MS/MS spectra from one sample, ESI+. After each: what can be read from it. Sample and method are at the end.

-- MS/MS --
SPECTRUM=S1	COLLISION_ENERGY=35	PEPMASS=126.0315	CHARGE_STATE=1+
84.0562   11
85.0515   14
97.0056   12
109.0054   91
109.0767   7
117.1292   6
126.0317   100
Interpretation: Ion formula C2H9NO3P+; adduct and structure open. Class: Organic phosphonic acids and derivatives. Confidence 1.00. Elutes at 13.6 min.

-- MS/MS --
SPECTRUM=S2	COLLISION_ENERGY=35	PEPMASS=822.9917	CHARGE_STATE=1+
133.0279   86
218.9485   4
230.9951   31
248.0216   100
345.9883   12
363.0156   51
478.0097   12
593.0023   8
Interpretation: Unassigned. Elutes at 14.9 min.

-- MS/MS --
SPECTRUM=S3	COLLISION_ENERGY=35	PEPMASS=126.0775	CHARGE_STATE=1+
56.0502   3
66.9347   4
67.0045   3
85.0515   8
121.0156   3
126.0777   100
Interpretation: Ion formula C4H8N5+; adduct and structure open. Confidence 0.94. Elutes at 20.5 min.

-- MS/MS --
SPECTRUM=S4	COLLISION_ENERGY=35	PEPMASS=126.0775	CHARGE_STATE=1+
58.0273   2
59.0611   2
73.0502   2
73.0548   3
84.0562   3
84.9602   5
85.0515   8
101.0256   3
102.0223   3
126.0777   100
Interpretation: Ion formula C4H8N5+; adduct and structure open. Confidence 1.00. Elutes at 23.4 min.

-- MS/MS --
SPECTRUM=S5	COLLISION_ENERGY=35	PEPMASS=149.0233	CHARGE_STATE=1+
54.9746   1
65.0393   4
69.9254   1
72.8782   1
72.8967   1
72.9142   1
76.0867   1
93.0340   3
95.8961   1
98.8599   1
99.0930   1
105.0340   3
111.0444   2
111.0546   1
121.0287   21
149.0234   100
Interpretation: Ion formula C8H5O3+; adduct and structure open. Confidence 1.00. Elutes at 19.0 min.

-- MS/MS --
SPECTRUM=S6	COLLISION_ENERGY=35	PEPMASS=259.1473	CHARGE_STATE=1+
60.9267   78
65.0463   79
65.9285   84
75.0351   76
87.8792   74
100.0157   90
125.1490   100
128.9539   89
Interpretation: Not annotated. Elutes at 24.2 min.

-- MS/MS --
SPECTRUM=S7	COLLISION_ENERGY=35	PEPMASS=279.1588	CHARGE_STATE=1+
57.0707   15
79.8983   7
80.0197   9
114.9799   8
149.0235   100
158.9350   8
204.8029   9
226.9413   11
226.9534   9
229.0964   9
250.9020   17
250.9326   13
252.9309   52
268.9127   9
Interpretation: Ion formula C16H23O4+; adduct and structure open. Class: Benzene and substituted derivatives. Confidence 0.92. Elutes at 16.5 min.
Ranked candidates for C16H22O4 [M+H]+: Dibutyl phthalate, CCCCOC(=O)c1ccccc1C(=O)OCCCC (0.30); Diisobutyl phthalate, CC(C)COC(=O)c1ccccc1C(=O)OCC(C)C (0.11); Octyl hydrogen phthalate, CCCCCCCCOC(=O)c1ccccc1C(=O)O (0.07); 2-Methyl butyl propyl phthalate, CCCOC(=O)c1ccccc1C(=O)OCC(C)CC (0.06); other (0.46)

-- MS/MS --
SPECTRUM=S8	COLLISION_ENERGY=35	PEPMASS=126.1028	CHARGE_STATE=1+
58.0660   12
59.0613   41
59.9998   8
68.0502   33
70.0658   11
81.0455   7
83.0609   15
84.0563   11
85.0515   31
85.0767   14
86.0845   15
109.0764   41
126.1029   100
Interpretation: Ion formula C6H12N3+; adduct and structure open. Confidence 1.00. Elutes at 24.7 min.

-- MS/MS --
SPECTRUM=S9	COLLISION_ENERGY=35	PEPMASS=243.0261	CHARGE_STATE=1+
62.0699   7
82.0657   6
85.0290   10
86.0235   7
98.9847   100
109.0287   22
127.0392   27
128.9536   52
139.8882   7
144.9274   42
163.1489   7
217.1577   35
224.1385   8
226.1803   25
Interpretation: Ion formula C6H12O8P+; adduct and structure open. Confidence 0.97. Elutes at 14.2 min.
Ranked candidates for C6H13O9P [M+H-H2O]+: Glucose 6-phosphate, O=CC(O)C(O)C(O)C(O)COP(=O)(O)O (0.30); other (0.70)

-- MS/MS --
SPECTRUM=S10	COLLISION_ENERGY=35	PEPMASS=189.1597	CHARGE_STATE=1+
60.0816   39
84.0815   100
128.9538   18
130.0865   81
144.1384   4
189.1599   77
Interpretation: Ion formula C9H21N2O2+; adduct and structure open. Confidence 1.00. Elutes at 16.5 min.

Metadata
Mass spectrometer: Q Exactive
Material: marine particulate matter on filter
Setting: Puget Sound seawater, 8 m depth, summer
Time: 24 hours
Treatment: 13C7,15N-labelled homarine
Dose: 90 nM
Latitude and longitude as deposited: 48.15 N, 123.01 W
Method: HILIC positive mode DDA
Project: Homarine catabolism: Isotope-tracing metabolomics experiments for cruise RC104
